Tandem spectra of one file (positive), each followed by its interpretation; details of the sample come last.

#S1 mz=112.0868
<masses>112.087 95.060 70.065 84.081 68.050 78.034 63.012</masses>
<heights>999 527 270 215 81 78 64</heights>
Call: Likely formula C5H9N3 ([M+H]+, ion C5H10N3+). (p = 0.94). RT = 24.3 min Collision energy 40.
Candidates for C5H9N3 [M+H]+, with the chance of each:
  Histamine, NCCc1c[nH]cn1: 0.38
  something else: 0.62
Peak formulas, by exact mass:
  68.050: C4H6N+
  70.065: C4H8N+
  95.060: C5H7N2+
  112.087: C5H10N3+ precursor

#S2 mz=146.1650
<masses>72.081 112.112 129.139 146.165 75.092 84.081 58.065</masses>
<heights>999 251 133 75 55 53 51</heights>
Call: Neutral formula C7H19N3 ([M+H]+); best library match spermidine, SMILES NCCCCNCCCN. Class: Organic nitrogen compounds > Organonitrogen compounds. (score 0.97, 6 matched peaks). RT = 24.6 min Collision energy 40.
Peak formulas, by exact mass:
  58.065: C3H8N+
  72.081: C4H10N+
  75.092: C3H11N2+
  129.139: C7H17N2+
  146.165: C7H20N3+ precursor

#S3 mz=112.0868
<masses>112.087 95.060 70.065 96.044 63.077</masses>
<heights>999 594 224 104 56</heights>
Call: The ion is C5H10N3+. (p = 1.00). RT = 24.7 min Collision energy 40.
Candidates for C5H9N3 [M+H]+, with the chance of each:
  2,5-dihydropyrrole-1-carboximidamide, N=C(N)N1CC=CC1: 0.14
  6-methyl-4,5-dihydropyrimidin-2-amine, CC1=NC(N)=NCC1: 0.12
  Histamine, NCCc1c[nH]cn1: 0.09
  5-imino-3,4-dihydro-2H-pyridin-6-amine, N=C1CCCN=C1N: 0.04
  something else: 0.61
Peak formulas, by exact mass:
  70.065: C4H8N+
  95.060: C5H7N2+
  112.087: C5H10N3+ precursor

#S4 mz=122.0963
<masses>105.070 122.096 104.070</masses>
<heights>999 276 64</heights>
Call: The ion is C8H12N+. Class: Benzene and substituted derivatives. (p = 1.00). RT = 24.7 min Collision energy 40.
Peak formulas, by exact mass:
  105.070: C8H9+
  122.096: C8H12N+ precursor

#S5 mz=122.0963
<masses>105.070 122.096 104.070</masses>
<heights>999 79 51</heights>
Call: The ion is C8H12N+. Class: Benzene and substituted derivatives. (p = 1.00). RT = 24.5 min Collision energy 40.
Peak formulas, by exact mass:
  105.070: C8H9+
  122.096: C8H12N+ precursor

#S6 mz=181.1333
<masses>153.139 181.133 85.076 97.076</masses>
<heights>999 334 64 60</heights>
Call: The ion is C10H17N2O+. (p = 0.99). RT = 24.7 min Collision energy 40.
Candidates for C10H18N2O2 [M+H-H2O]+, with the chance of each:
  2-(3-cyanopropylamino)-4-methylpentanoic acid, CC(C)CC(NCCCC#N)C(=O)O: 0.28
  something else: 0.72
Peak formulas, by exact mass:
  85.076: C4H9N2+
  97.076: C5H9N2+
  153.139: C9H17N2+
  181.133: C10H17N2O+ precursor

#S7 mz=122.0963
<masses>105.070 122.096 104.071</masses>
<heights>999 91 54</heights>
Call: The ion is C8H12N+. Class: Benzene and substituted derivatives. (p = 1.00). RT = 24.3 min Collision energy 40.
Peak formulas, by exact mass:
  105.070: C8H9+
  122.096: C8H12N+ precursor

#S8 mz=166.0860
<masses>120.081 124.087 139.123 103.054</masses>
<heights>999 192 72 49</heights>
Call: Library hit: Phenylalanine; C9H11NO2; [M+H]+; NC(Cc1ccccc1)C(=O)O. RT = 24.5 min Collision energy 40.
Peak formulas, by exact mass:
  103.054: C8H7+
  120.081: C8H10N+

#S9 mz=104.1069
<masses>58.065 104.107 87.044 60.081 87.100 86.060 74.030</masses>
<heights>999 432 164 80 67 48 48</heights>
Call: The ion is C5H14NO+. (p = 1.00). RT = 24.9 min Collision energy 40.
Peak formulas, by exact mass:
  58.065: C3H8N+
  60.081: C3H10N+
  104.107: C5H14NO+ precursor

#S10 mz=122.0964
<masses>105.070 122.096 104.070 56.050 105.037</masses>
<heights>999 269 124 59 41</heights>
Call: The ion is C8H12N+. Class: Benzene and substituted derivatives. (p = 1.00). RT = 24.9 min Collision energy 40.
Peak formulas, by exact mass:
  56.050: C3H6N+
  105.070: C8H9+
  122.096: C8H12N+ precursor

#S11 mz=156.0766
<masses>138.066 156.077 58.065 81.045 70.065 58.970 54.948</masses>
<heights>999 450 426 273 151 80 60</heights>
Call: Likely formula C6H9N3O2 ([M+H]+, ion C6H10N3O2+). (p = 0.89). RT = 25.0 min Collision energy 40.
Peak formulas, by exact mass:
  58.065: C3H8N+
  70.065: C4H8N+
  81.045: C4H5N2+
  138.066: C6H8N3O+
  156.077: C6H10N3O2+ precursor

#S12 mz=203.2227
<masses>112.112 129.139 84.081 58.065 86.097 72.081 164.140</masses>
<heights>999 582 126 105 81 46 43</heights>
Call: [M+H]+ of Spermine (C10H26N4); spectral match. NCCCNCCCCNCCCN. Compound class: Organic nitrogen compounds / Organonitrogen compounds. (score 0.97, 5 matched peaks). RT = 24.4 min Collision energy 40.
Peak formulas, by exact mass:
  58.065: C3H8N+
  72.081: C4H10N+
  84.081: C5H10N+
  129.139: C7H17N2+

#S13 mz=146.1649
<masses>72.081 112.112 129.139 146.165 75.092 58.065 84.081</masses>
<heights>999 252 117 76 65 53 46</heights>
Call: spermidine, C7H19N3, [M+H]+, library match (level 2). SMILES NCCCCNCCCN. (Organic nitrogen compounds / Organonitrogen compounds). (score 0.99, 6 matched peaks). RT = 24.3 min Collision energy 40.
Peak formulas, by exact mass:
  58.065: C3H8N+
  72.081: C4H10N+
  75.092: C3H11N2+
  129.139: C7H17N2+
  146.165: C7H20N3+ precursor

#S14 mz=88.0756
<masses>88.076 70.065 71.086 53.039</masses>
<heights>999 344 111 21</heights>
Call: The ion is C4H10NO+. Possibly formed in the source. (p = 1.00). RT = 25.1 min Collision energy 40.
Peak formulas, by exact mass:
  53.039: C4H5+
  70.065: C4H8N+
  88.076: C4H10NO+ precursor

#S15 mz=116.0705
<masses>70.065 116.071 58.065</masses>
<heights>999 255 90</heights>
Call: [M+H]+ of C5H9NO2: Proline, O=C(O)C1CCCN1. Class: Carboxylic acids and derivatives. (p = 0.91). RT = 25.0 min Collision energy 40.
Candidates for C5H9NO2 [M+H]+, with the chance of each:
  Proline, O=C(O)C1CCCN1: 0.91
  something else: 0.09
Peak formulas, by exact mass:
  58.065: C3H8N+
  70.065: C4H8N+ pyrrolinium (proline/pyrrolidine immonium)
  116.071: C5H10NO2+ precursor

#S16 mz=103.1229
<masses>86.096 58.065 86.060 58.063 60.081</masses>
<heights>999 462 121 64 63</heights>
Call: Likely formula C5H14N2 ([M+H]+, ion C5H15N2+). (p = 0.98). RT = 24.7 min Collision energy 40.
Candidates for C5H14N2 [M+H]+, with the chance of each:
  Cadaverine, NCCCCCN: 0.36
  Dimethylaminopropylamine, CN(C)CCCN: 0.07
  N-Isopropylethylenediamine, CC(C)NCCN: 0.06
  something else: 0.51
Peak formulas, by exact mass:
  58.065: C3H8N+
  60.081: C3H10N+
  86.096: C5H12N+

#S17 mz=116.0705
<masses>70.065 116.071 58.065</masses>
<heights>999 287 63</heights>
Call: [M+H]+ of C5H9NO2: Proline, O=C(O)C1CCCN1. Class: Carboxylic acids and derivatives. (p = 0.91). RT = 24.3 min Collision energy 40.
Candidates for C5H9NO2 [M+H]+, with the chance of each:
  Proline, O=C(O)C1CCCN1: 0.91
  something else: 0.09
Peak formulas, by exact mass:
  58.065: C3H8N+
  70.065: C4H8N+ pyrrolinium (proline/pyrrolidine immonium)
  116.071: C5H10NO2+ precursor

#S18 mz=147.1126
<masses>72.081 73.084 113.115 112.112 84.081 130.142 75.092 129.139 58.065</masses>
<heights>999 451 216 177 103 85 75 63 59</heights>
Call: The ion is C6H15N2O2+. (p = 1.00). RT = 24.2 min Collision energy 40.
Peak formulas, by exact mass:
  58.065: C3H8N+
  72.081: C4H10N+
  75.092: C3H11N2+
  84.081: C5H10N+

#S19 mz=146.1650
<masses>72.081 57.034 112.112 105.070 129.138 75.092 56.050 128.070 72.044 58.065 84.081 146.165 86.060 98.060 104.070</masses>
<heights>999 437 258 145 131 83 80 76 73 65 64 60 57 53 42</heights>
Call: Likely formula C7H19N3 ([M+H]+, ion C7H20N3+). Class: Organonitrogen compounds. (p = 0.94). RT = 24.8 min Collision energy 40.
Candidates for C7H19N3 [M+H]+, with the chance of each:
  spermidine, NCCCCNCCCN: 0.30
  something else: 0.70
Peak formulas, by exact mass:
  56.050: C3H6N+
  58.065: C3H8N+
  72.081: C4H10N+
  75.092: C3H11N2+
  129.138: C7H17N2+
  146.165: C7H20N3+ precursor

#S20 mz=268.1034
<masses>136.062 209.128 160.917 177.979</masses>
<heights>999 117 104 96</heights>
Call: The ion is C10H14N5O4+. (p = 0.92). RT = 25.0 min Collision energy 40.
Candidates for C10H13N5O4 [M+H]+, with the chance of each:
  Adenosine, Nc1ncnc2c1ncn2C1OC(CO)C(O)C1O: 0.30
  2-(hydroxymethyl)-5-(2-imino-1H-purin-9-yl)oxolane-3,4-diol, N=c1nc2c(c[nH]1)ncn2C1OC(CO)C(O)C1O: 0.04
  something else: 0.66
Peak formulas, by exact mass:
  136.062: C5H6N5+

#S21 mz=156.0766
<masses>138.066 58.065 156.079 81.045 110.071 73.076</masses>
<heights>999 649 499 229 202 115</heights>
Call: Likely formula C6H9N3O2 ([M+H]+, ion C6H10N3O2+). (p = 0.92). RT = 24.6 min Collision energy 40.
Peak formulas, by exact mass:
  58.065: C3H8N+
  73.076: C3H9N2+
  81.045: C4H5N2+
  110.071: C5H8N3+
  138.066: C6H8N3O+

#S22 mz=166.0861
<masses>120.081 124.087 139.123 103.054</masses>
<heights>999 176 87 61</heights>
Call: [M+H]+ of C9H11NO2: Phenylalanine, NC(Cc1ccccc1)C(=O)O. Class: Carboxylic acids and derivatives. (p = 0.93). RT = 24.3 min Collision energy 40.
Candidates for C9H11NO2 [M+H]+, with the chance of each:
  Phenylalanine, NC(Cc1ccccc1)C(=O)O: 0.93
  something else: 0.07
Peak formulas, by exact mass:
  103.054: C8H7+
  120.081: C8H10N+ phenylalanine immonium

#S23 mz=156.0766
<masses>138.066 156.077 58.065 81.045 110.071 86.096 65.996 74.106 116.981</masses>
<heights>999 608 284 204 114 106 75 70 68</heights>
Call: Likely formula C6H9N3O2 ([M+H]+, ion C6H10N3O2+). (p = 0.92). RT = 24.8 min Collision energy 40.
Peak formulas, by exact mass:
  58.065: C3H8N+
  81.045: C4H5N2+
  110.071: C5H8N3+
  138.066: C6H8N3O+
  156.077: C6H10N3O2+ precursor

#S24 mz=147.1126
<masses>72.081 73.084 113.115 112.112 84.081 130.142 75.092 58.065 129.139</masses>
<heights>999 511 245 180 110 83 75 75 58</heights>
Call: The ion is C6H15N2O2+. (p = 1.00). RT = 24.4 min Collision energy 40.
Peak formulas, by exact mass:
  58.065: C3H8N+
  72.081: C4H10N+
  75.092: C3H11N2+
  84.081: C5H10N+

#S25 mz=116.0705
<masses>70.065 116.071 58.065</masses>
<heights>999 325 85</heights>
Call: The ion is C5H10NO2+. Class: Carboxylic acids and derivatives. (p = 1.00). RT = 24.6 min Collision energy 40.
Candidates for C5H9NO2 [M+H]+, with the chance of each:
  Proline, O=C(O)C1CCCN1: 0.36
  Allylglycine, C=CCC(N)C(=O)O: 0.03
  something else: 0.61
Peak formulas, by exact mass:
  58.065: C3H8N+
  70.065: C4H8N+
  116.071: C5H10NO2+ precursor

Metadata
Source: Mus musculus
Acquired on: Thermo Q Exactive Orbitrap
Material: T cells
Extract: 80% methanol
Run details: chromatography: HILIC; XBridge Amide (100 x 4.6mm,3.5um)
